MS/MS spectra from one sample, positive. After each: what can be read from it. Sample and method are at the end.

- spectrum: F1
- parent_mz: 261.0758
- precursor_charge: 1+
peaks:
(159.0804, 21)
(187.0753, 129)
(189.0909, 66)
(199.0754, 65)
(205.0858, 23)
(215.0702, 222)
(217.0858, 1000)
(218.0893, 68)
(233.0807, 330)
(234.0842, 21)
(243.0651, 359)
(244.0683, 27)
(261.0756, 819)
The ion is C14H13O5+. Confidence 1.00. It comes off at 3.5 min.
Peak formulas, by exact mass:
- 187.0753 = C12H11O2+ (C2H2O3 lost)
- 189.0909 = C12H13O2+ (C2O3 lost)
- 199.0754 = C13H11O2+ (CH2O3 lost)
- 215.0702 = C13H11O3+ (CH2O2 lost)
- 217.0858 = C13H13O3+ (CO2 lost)
- 233.0807 = C13H13O4+ (CO lost)
- 243.0651 = C14H11O4+ (H2O lost)
- 261.0756 = C14H13O5+ (precursor)

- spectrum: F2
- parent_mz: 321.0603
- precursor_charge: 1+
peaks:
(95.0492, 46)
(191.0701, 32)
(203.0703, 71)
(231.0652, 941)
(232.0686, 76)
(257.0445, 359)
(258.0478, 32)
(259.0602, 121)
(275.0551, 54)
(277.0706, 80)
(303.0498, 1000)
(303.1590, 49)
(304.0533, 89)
Likely formula C15H12O8 ([M+H]+, ion C15H13O8+). Likely class: Benzene and substituted derivatives. Confidence 0.99. It comes off at 3.5 min.
Candidates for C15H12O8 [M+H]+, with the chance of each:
- alternarian acid, COc1cc(O)c(C(=O)O)c(-c2c(C)cc(C(=O)O)oc2=O)c1 (0.30)
- Alternatain B, COc1cc(O)c(C(=O)O)c(-c2cc(=O)oc(C(=O)O)c2C)c1 (0.07)
- COc1cc(O)c(C(=O)O)c(-c2c(C)cc(=O)oc2C(=O)O)c1 (0.04)
- COc1cc(O)cc(-c2c(C)cc(C(=O)O)oc2=O)c1C(=O)O (0.04)
- COc1cc(O)c2c(=O)oc(C(=O)O)c(C(C)=CC(=O)O)c2c1 (0.03)
- not listed (0.52)
Peak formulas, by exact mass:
- 95.0492 = C6H7O+
- 203.0703 = C12H11O3+
- 231.0652 = C13H11O4+ (C2H2O4 lost)
- 257.0445 = C14H9O5+ (CH2O2 + H2O lost)
- 259.0602 = C14H11O5+ (CH2O3 lost)
- 275.0551 = C14H11O6+ (CH2O2 lost)
- 277.0706 = C14H13O6+ (CO2 lost)
- 303.0498 = C15H11O7+ (H2O lost)

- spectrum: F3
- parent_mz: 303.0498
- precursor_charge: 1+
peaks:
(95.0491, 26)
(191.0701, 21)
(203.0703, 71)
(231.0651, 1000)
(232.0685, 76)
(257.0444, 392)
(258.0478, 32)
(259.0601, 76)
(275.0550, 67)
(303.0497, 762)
The ion is C15H11O7+. Confidence 1.00. It comes off at 3.5 min.
Peak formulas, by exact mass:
- 203.0703 = C12H11O3+ (C3O4 lost)
- 231.0651 = C13H11O4+ (C2O3 lost)
- 257.0444 = C14H9O5+ (CH2O2 lost)
- 259.0601 = C14H11O5+ (CO2 lost)
- 275.0550 = C14H11O6+ (CO lost)
- 303.0497 = C15H11O7+ (precursor)

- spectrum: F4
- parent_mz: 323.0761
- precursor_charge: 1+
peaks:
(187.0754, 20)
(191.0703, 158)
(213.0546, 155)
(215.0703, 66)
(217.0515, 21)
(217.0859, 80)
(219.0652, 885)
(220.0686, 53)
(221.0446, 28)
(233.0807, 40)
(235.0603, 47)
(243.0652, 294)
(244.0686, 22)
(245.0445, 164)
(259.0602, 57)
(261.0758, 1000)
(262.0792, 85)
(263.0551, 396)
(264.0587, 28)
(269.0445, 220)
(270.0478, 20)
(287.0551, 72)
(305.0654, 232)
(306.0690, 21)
The ion is C15H15O8+. Confidence 1.00. It comes off at 3.5 min.
Peak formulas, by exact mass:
- 191.0703 = C11H11O3+
- 213.0546 = C13H9O3+
- 215.0703 = C13H11O3+
- 217.0859 = C13H13O3+
- 219.0652 = C12H11O4+
- 235.0603 = C12H11O5+ (C3H4O3 lost)
- 243.0652 = C14H11O4+ (CH4O4 lost)
- 245.0445 = C13H9O5+ (C2H6O3 lost)
- 259.0602 = C14H11O5+ (CH2O2 + H2O lost)
- 261.0758 = C14H13O5+ (CH2O3 lost)
- 263.0551 = C13H11O6+ (C2H4O2 lost)
- 269.0445 = C15H9O5+ (3 H2O lost)
- 287.0551 = C15H11O6+ (2 H2O lost)
- 305.0654 = C15H13O7+ (H2O lost)

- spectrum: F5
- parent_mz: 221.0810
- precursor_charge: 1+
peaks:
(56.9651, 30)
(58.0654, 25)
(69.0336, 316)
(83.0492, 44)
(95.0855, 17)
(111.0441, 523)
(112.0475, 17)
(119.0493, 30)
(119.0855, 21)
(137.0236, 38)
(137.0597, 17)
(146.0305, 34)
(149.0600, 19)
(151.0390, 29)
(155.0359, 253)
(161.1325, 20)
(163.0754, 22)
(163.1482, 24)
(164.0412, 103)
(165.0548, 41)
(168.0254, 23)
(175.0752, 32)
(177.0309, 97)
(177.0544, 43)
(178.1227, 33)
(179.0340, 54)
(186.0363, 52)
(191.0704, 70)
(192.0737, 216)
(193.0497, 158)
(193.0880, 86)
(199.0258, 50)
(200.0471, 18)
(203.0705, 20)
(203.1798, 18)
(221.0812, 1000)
The ion is C12H13O4+. Confidence 0.99. It comes off at 3.6 min.
Peak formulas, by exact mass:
- 69.0336 = C4H5O+
- 83.0492 = C5H7O+
- 111.0441 = C6H7O2+
- 119.0493 = C8H7O+
- 119.0855 = C9H11+
- 137.0236 = C7H5O3+ (C5H8O lost)
- 151.0390 = C8H7O3+ (C4H6O lost)
- 163.0754 = C10H11O2+ (C2H2O2 lost)
- 165.0548 = C9H9O3+ (C3H4O lost)
- 175.0752 = C11H11O2+ (CH2O2 lost)
- 177.0544 = C10H9O3+ (C2H4O lost)
- 179.0340 = C9H7O4+ (C3H6 lost)
- 191.0704 = C11H11O3+ (CH2O lost)
- 193.0497 = C10H9O4+ (C2H4 lost)
- 221.0812 = C12H13O4+ (precursor)

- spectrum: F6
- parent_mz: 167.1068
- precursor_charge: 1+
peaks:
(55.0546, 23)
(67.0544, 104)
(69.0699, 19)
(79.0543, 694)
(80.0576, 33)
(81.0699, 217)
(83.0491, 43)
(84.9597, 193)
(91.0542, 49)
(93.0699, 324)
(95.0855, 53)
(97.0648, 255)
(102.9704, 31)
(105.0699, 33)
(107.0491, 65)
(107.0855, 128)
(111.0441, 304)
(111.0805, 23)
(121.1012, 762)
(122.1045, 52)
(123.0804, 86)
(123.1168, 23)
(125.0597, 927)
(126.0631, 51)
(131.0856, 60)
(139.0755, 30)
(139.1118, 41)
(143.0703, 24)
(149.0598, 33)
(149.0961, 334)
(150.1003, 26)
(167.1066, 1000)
The ion is C10H15O2+. Confidence 1.00. It comes off at 3.6 min.
Peak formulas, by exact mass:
- 67.0544 = C5H7+
- 79.0543 = C6H7+ (C4H8O2 lost)
- 81.0699 = C6H9+ (C4H6O2 lost)
- 83.0491 = C5H7O+ (C5H8O lost)
- 91.0542 = C7H7+ (C3H8O2 lost)
- 93.0699 = C7H9+ (C3H6O2 lost)
- 95.0855 = C7H11+ (C3H4O2 lost)
- 97.0648 = C6H9O+ (C4H6O lost)
- 107.0491 = C7H7O+ (C3H8O lost)
- 107.0855 = C8H11+ (C2H4O2 lost)
- 111.0441 = C6H7O2+ (C4H8 lost)
- 121.1012 = C9H13+ (CH2O2 lost)
- 123.0804 = C8H11O+ (C2H4O lost)
- 125.0597 = C7H9O2+ (C3H6 lost)
- 131.0856 = C10H11+ (2 H2O lost)
- 139.1118 = C9H15O+ (CO lost)
- 149.0961 = C10H13O+ (H2O lost)
- 167.1066 = C10H15O2+ (precursor)

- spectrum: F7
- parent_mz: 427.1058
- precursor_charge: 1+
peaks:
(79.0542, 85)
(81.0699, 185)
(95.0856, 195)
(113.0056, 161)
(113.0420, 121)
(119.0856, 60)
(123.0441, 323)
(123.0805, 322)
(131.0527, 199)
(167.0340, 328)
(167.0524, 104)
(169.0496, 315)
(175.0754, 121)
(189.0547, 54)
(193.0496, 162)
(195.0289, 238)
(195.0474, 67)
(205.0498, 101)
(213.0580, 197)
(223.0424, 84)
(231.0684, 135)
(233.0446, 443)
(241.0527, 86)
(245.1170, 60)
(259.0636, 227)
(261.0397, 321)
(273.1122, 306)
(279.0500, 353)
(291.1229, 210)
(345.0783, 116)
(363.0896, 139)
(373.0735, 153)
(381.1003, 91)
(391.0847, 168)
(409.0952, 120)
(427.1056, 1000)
The ion is C19H23O9S+. Confidence 0.99. It comes off at 3.6 min.
Peak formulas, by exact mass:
- 79.0542 = C6H7+
- 81.0699 = C6H9+
- 95.0856 = C7H11+
- 113.0056 = C5H5OS+
- 113.0420 = C6H9S+
- 119.0856 = C9H11+
- 123.0441 = C7H7O2+
- 123.0805 = C8H11O+
- 131.0527 = C6H11OS+
- 167.0340 = C8H7O4+
- 167.0524 = C9H11OS+
- 169.0496 = C8H9O4+
- 175.0754 = C11H11O2+
- 189.0547 = C11H9O3+
- 193.0496 = C10H9O4+
- 195.0289 = C9H7O5+
- 195.0474 = C10H11O2S+
- 205.0498 = C11H9O4+
- 213.0580 = C10H13O3S+
- 223.0424 = C11H11O3S+
- 231.0684 = C10H15O4S+
- 233.0446 = C12H9O5+
- 241.0527 = C11H13O4S+
- 245.1170 = C15H17O3+
- 259.0636 = C11H15O5S+
- 261.0397 = C13H9O6+
- 273.1122 = C16H17O4+
- 279.0500 = C13H11O7+
- 291.1229 = C16H19O5+
- 345.0783 = C18H17O5S+ (CH6O4 lost)
- 363.0896 = C18H19O6S+ (CH2O2 + H2O lost)
- 373.0735 = C19H17O6S+ (3 H2O lost)
- 381.1003 = C18H21O7S+ (CH2O2 lost)
- 391.0847 = C19H19O7S+ (2 H2O lost)
- 409.0952 = C19H21O8S+ (H2O lost)
- 427.1056 = C19H23O9S+ (precursor)

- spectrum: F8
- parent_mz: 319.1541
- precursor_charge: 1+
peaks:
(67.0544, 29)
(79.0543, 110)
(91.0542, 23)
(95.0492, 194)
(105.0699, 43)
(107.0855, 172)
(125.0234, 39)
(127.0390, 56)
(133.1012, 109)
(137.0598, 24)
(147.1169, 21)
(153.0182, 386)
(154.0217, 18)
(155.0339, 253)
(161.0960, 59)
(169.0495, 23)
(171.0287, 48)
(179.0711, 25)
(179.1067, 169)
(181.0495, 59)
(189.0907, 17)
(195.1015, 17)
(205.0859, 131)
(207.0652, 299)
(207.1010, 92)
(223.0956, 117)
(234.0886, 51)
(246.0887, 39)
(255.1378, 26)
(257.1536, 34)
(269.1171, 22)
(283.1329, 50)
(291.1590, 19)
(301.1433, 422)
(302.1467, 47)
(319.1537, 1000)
The ion is C18H23O5+. Confidence 1.00. It comes off at 3.6 min.
Peak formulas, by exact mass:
- 67.0544 = C5H7+
- 79.0543 = C6H7+
- 91.0542 = C7H7+
- 95.0492 = C6H7O+
- 105.0699 = C8H9+
- 107.0855 = C8H11+
- 125.0234 = C6H5O3+
- 127.0390 = C6H7O3+
- 133.1012 = C10H13+
- 137.0598 = C8H9O2+
- 147.1169 = C11H15+
- 153.0182 = C7H5O4+
- 155.0339 = C7H7O4+
- 161.0960 = C11H13O+
- 169.0495 = C8H9O4+
- 171.0287 = C7H7O5+
- 179.0711 = C10H11O3+
- 179.1067 = C11H15O2+
- 181.0495 = C9H9O4+
- 189.0907 = C12H13O2+
- 195.1015 = C11H15O3+
- 205.0859 = C12H13O3+
- 207.0652 = C11H11O4+
- 207.1010 = C12H15O3+
- 223.0956 = C12H15O4+ (C6H8O lost)
- 234.0886 = C13H14O4+•
- 255.1378 = C17H19O2+ (CH2O2 + H2O lost)
- 257.1536 = C17H21O2+ (CH2O3 lost)
- 269.1171 = C17H17O3+ (CH6O2 lost)
- 283.1329 = C18H19O3+ (2 H2O lost)
- 291.1590 = C17H23O4+ (CO lost)
- 301.1433 = C18H21O4+ (H2O lost)
- 319.1537 = C18H23O5+ (precursor)

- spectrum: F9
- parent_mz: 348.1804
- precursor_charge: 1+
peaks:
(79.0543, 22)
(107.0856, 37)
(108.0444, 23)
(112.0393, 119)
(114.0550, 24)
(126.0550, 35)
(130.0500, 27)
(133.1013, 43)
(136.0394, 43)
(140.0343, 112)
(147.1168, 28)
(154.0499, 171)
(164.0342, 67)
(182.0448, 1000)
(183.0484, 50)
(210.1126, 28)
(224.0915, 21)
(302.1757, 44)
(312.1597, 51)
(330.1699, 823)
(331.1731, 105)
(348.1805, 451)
Likely formula C19H25NO5 ([M+H]+, ion C19H26NO5+). Confidence 0.99. It comes off at 3.6 min.
Peak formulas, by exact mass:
- 112.0393 = C5H6NO2+
- 133.1013 = C10H13+
- 136.0394 = C7H6NO2+
- 140.0343 = C6H6NO3+
- 154.0499 = C7H8NO3+
- 164.0342 = C8H6NO3+
- 182.0448 = C8H8NO4+
- 302.1757 = C18H24NO3+ (CH2O2 lost)
- 312.1597 = C19H22NO3+ (2 H2O lost)
- 330.1699 = C19H24NO4+ (H2O lost)
- 348.1805 = C19H26NO5+ (precursor)

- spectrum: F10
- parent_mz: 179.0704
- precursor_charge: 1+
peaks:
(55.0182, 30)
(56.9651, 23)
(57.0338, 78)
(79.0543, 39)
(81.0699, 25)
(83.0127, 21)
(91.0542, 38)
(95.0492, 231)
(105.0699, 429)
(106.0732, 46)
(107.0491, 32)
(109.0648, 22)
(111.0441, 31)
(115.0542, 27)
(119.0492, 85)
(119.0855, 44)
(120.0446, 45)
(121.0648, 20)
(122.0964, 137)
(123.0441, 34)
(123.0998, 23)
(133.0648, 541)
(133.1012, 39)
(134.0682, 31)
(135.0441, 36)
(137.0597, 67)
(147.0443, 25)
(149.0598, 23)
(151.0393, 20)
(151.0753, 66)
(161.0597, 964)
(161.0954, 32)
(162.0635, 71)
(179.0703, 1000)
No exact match. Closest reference: Sinapyl alcohol, COc1cc(C=CCO)cc(OC)c1O ([M+H-H2O]+ 193.0859), shifted by -14.0157 (-CH2). Ion formula C10H11O3+. The formula is firmer than the structure. It comes off at 3.7 min.
Peak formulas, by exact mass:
- 55.0182 = C3H3O+
- 79.0543 = C6H7+
- 81.0699 = C6H9+ (C4H2O3 lost)
- 91.0542 = C7H7+ (C3H4O3 lost)
- 95.0492 = C6H7O+ (C4H4O2 lost)
- 105.0699 = C8H9+ (C2H2O3 lost)
- 109.0648 = C7H9O+ (C3H2O2 lost)
- 115.0542 = C9H7+ (CH2O2 + H2O lost)
- 119.0492 = C8H7O+ (C2H4O2 lost)
- 121.0648 = C8H9O+ (C2H2O2 lost)
- 123.0441 = C7H7O2+ (C3H4O lost)
- 133.0648 = C9H9O+ (CH2O2 lost)
- 135.0441 = C8H7O2+ (C2H4O lost)
- 137.0597 = C8H9O2+ (C2H2O lost)
- 147.0443 = C9H7O2+ (CH4O lost)
- 149.0598 = C9H9O2+ (CH2O lost)
- 151.0393 = C8H7O3+ (C2H4 lost)
- 151.0753 = C9H11O2+ (CO lost)
- 161.0597 = C10H9O2+ (H2O lost)
- 179.0703 = C10H11O3+ (precursor)

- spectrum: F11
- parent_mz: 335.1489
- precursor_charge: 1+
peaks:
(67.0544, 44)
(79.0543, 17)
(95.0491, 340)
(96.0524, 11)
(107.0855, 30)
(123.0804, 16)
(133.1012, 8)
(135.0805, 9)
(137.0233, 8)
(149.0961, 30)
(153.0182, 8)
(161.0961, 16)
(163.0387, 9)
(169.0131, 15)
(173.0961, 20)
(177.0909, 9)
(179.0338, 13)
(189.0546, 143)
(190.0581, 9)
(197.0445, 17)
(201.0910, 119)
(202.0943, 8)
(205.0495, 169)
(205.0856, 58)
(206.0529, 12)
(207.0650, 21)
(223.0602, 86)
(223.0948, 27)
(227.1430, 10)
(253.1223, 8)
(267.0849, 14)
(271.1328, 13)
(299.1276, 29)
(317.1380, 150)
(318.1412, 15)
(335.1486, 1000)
The ion is C18H23O6+. Confidence 0.99. It comes off at 3.7 min.
Peak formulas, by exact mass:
- 67.0544 = C5H7+
- 79.0543 = C6H7+
- 95.0491 = C6H7O+
- 107.0855 = C8H11+
- 123.0804 = C8H11O+
- 149.0961 = C10H13O+
- 161.0961 = C11H13O+
- 169.0131 = C7H5O5+
- 173.0961 = C12H13O+
- 189.0546 = C11H9O3+
- 197.0445 = C9H9O5+
- 201.0910 = C13H13O2+
- 205.0495 = C11H9O4+
- 205.0856 = C12H13O3+
- 207.0650 = C11H11O4+
- 223.0602 = C11H11O5+
- 299.1276 = C18H19O4+ (2 H2O lost)
- 317.1380 = C18H21O5+ (H2O lost)
- 335.1486 = C18H23O6+ (precursor)

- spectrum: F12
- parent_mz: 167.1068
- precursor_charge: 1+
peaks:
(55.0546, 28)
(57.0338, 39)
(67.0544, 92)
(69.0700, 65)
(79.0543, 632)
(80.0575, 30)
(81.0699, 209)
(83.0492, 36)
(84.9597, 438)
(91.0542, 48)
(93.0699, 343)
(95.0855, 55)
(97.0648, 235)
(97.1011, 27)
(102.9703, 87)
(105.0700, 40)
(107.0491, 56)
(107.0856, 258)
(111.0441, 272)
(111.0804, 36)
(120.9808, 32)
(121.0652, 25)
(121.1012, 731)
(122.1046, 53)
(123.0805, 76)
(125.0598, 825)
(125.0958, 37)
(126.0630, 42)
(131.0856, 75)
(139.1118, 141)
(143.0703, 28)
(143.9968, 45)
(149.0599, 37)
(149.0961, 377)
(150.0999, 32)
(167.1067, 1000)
The ion is C10H15O2+. Possibly formed in the source. Confidence 1.00. It comes off at 3.8 min.
Peak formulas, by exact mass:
- 57.0338 = C3H5O+
- 67.0544 = C5H7+
- 69.0700 = C5H9+ (C5H6O2 lost)
- 79.0543 = C6H7+ (C4H8O2 lost)
- 81.0699 = C6H9+ (C4H6O2 lost)
- 83.0492 = C5H7O+ (C5H8O lost)
- 91.0542 = C7H7+ (C3H8O2 lost)
- 93.0699 = C7H9+ (C3H6O2 lost)
- 95.0855 = C7H11+ (C3H4O2 lost)
- 97.0648 = C6H9O+ (C4H6O lost)
- 105.0700 = C8H9+ (C2H6O2 lost)
- 107.0491 = C7H7O+ (C3H8O lost)
- 107.0856 = C8H11+ (C2H4O2 lost)
- 111.0441 = C6H7O2+ (C4H8 lost)
- 111.0804 = C7H11O+ (C3H4O lost)
- 121.1012 = C9H13+ (CH2O2 lost)
- 123.0805 = C8H11O+ (C2H4O lost)
- 125.0598 = C7H9O2+ (C3H6 lost)
- 125.0958 = C8H13O+ (C2H2O lost)
- 131.0856 = C10H11+ (2 H2O lost)
- 139.1118 = C9H15O+ (CO lost)
- 149.0961 = C10H13O+ (H2O lost)
- 167.1067 = C10H15O2+ (precursor)

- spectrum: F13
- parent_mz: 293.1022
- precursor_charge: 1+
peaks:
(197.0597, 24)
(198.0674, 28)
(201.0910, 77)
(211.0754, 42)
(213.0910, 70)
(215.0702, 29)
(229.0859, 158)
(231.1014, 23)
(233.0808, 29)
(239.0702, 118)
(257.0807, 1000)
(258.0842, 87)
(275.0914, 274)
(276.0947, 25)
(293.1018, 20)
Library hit: Altenuene; C15H16O6; [M+H]+; COc1cc(O)c2c(c1)C1=CC(O)C(O)CC1(C)OC2=O. It comes off at 3.8 min.
Peak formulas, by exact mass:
- 197.0597 = C13H9O2+ (C2H8O4 lost)
- 201.0910 = C13H13O2+ (C2H4O4 lost)
- 211.0754 = C14H11O2+ (CH6O4 lost)
- 213.0910 = C14H13O2+ (CH4O4 lost)
- 215.0702 = C13H11O3+ (C2H6O3 lost)
- 229.0859 = C14H13O3+ (CH2O2 + H2O lost)
- 231.1014 = C14H15O3+ (CH2O3 lost)
- 239.0702 = C15H11O3+ (3 H2O lost)
- 257.0807 = C15H13O4+ (2 H2O lost)
- 275.0914 = C15H15O5+ (H2O lost)
- 293.1018 = C15H17O6+ (precursor)

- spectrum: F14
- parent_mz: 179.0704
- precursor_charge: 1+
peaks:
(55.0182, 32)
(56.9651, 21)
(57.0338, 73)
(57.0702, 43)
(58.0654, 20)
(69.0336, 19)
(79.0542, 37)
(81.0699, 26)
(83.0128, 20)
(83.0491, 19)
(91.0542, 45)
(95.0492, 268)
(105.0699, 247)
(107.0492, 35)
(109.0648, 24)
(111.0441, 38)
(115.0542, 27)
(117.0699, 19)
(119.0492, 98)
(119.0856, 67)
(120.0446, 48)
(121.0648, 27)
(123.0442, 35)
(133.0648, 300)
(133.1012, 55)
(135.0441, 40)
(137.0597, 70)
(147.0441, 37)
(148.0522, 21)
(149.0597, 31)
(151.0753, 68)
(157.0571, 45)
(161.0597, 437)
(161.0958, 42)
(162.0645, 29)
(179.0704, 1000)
Likely formula C10H10O3 ([M+H]+, ion C10H11O3+). Confidence 0.85. It comes off at 3.8 min.
Peak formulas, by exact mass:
- 55.0182 = C3H3O+
- 57.0338 = C3H5O+
- 69.0336 = C4H5O+
- 79.0542 = C6H7+
- 81.0699 = C6H9+ (C4H2O3 lost)
- 83.0128 = C4H3O2+ (C6H8O lost)
- 83.0491 = C5H7O+ (C5H4O2 lost)
- 91.0542 = C7H7+ (C3H4O3 lost)
- 95.0492 = C6H7O+ (C4H4O2 lost)
- 105.0699 = C8H9+ (C2H2O3 lost)
- 107.0492 = C7H7O+ (C3H4O2 lost)
- 109.0648 = C7H9O+ (C3H2O2 lost)
- 111.0441 = C6H7O2+ (C4H4O lost)
- 115.0542 = C9H7+ (CH2O2 + H2O lost)
- 117.0699 = C9H9+ (CH2O3 lost)
- 119.0492 = C8H7O+ (C2H4O2 lost)
- 121.0648 = C8H9O+ (C2H2O2 lost)
- 123.0442 = C7H7O2+ (C3H4O lost)
- 133.0648 = C9H9O+ (CH2O2 lost)
- 135.0441 = C8H7O2+ (C2H4O lost)
- 137.0597 = C8H9O2+ (C2H2O lost)
- 147.0441 = C9H7O2+ (CH4O lost)
- 149.0597 = C9H9O2+ (CH2O lost)
- 151.0753 = C9H11O2+ (CO lost)
- 161.0597 = C10H9O2+ (H2O lost)
- 179.0704 = C10H11O3+ (precursor)

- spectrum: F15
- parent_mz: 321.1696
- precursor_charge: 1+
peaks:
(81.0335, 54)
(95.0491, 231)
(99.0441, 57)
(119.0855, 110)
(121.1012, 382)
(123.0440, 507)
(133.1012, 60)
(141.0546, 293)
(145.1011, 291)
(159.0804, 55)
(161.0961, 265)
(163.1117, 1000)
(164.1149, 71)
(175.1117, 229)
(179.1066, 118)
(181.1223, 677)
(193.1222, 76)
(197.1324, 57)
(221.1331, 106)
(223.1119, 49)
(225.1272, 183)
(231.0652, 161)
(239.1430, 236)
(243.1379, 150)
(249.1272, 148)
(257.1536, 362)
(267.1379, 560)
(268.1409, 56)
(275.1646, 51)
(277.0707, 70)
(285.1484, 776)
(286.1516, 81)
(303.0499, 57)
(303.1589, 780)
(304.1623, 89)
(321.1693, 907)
The ion is C18H25O5+. Confidence 1.00. It comes off at 3.8 min.
Peak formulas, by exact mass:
- 81.0335 = C5H5O+
- 95.0491 = C6H7O+
- 99.0441 = C5H7O2+
- 119.0855 = C9H11+
- 121.1012 = C9H13+
- 123.0440 = C7H7O2+
- 133.1012 = C10H13+
- 141.0546 = C7H9O3+
- 145.1011 = C11H13+
- 159.0804 = C11H11O+
- 161.0961 = C11H13O+
- 163.1117 = C11H15O+
- 175.1117 = C12H15O+
- 179.1066 = C11H15O2+
- 181.1223 = C11H17O2+
- 193.1222 = C12H17O2+
- 197.1324 = C15H17+
- 221.1331 = C17H17+
- 223.1119 = C16H15O+ (C2H10O4 lost)
- 225.1272 = C16H17O+ (C2H8O4 lost)
- 239.1430 = C17H19O+ (CH6O4 lost)
- 243.1379 = C16H19O2+ (C2H6O3 lost)
- 249.1272 = C18H17O+ (H8O4 lost)
- 257.1536 = C17H21O2+ (CH2O2 + H2O lost)
- 267.1379 = C18H19O2+ (3 H2O lost)
- 275.1646 = C17H23O3+ (CH2O2 lost)
- 285.1484 = C18H21O3+ (2 H2O lost)
- 303.1589 = C18H23O4+ (H2O lost)
- 321.1693 = C18H25O5+ (precursor)

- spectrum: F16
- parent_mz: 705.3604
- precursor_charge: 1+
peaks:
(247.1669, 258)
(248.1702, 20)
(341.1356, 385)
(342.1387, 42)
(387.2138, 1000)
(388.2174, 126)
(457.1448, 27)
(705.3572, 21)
Unassigned. It comes off at 3.9 min.

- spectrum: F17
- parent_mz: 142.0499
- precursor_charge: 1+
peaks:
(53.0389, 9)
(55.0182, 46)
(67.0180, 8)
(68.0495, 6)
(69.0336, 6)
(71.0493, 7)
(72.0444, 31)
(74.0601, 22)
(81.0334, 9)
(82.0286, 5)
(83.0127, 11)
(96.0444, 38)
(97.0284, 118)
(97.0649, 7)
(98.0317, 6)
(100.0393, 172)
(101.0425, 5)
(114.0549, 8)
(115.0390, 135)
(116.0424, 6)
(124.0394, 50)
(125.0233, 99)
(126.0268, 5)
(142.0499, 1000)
The ion is C6H8NO3+. Confidence 1.00. It comes off at 3.9 min.
Peak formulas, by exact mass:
- 53.0389 = C4H5+ (C2H3NO3 lost)
- 55.0182 = C3H3O+ (C3H5NO2 lost)
- 67.0180 = C4H3O+ (C2H5NO2 lost)
- 71.0493 = C4H7O+ (C2HNO2 lost)
- 72.0444 = C3H6NO+ (C3H2O2 lost)
- 81.0334 = C5H5O+ (CH3NO2 lost)
- 83.0127 = C4H3O2+ (C2H5NO lost)
- 96.0444 = C5H6NO+ (CH2O2 lost)
- 97.0284 = C5H5O2+ (CH3NO lost)
- 100.0393 = C4H6NO2+ (C2H2O lost)
- 114.0549 = C5H8NO2+ (CO lost)
- 115.0390 = C5H7O3+ (HCN lost)
- 124.0394 = C6H6NO2+ (H2O lost)
- 125.0233 = C6H5O3+ (NH3 lost)
- 142.0499 = C6H8NO3+ (precursor)

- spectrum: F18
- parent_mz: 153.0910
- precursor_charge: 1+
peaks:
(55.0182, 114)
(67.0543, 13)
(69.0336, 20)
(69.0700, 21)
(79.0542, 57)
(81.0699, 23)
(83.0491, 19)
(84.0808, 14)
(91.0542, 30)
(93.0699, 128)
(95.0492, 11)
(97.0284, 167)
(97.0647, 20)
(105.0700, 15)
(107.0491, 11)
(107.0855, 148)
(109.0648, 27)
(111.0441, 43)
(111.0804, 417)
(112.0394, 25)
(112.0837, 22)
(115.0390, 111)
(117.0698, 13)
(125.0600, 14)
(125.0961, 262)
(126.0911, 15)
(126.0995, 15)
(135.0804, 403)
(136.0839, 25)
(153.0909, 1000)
The ion is C9H13O2+. Confidence 1.00. It comes off at 3.9 min.
Peak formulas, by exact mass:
- 55.0182 = C3H3O+ (C6H10O lost)
- 69.0336 = C4H5O+ (C5H8O lost)
- 69.0700 = C5H9+ (C4H4O2 lost)
- 79.0542 = C6H7+ (C3H6O2 lost)
- 81.0699 = C6H9+ (C3H4O2 lost)
- 83.0491 = C5H7O+ (C4H6O lost)
- 91.0542 = C7H7+ (C2H6O2 lost)
- 93.0699 = C7H9+ (C2H4O2 lost)
- 97.0284 = C5H5O2+ (C4H8 lost)
- 97.0647 = C6H9O+ (C3H4O lost)
- 107.0855 = C8H11+ (CH2O2 lost)
- 109.0648 = C7H9O+ (C2H4O lost)
- 111.0441 = C6H7O2+ (C3H6 lost)
- 111.0804 = C7H11O+ (C2H2O lost)
- 125.0961 = C8H13O+ (CO lost)
- 135.0804 = C9H11O+ (H2O lost)
- 153.0909 = C9H13O2+ (precursor)

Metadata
Mass spectrometer: Q Exactive
Preparation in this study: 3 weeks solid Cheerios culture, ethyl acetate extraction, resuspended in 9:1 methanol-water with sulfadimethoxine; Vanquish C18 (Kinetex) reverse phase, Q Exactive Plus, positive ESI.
Run type: pooled QC
Method: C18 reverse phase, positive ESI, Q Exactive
Project: Chemical and Genetic Fungal Diversity
Keywords: LCMS, ALTERNARIA
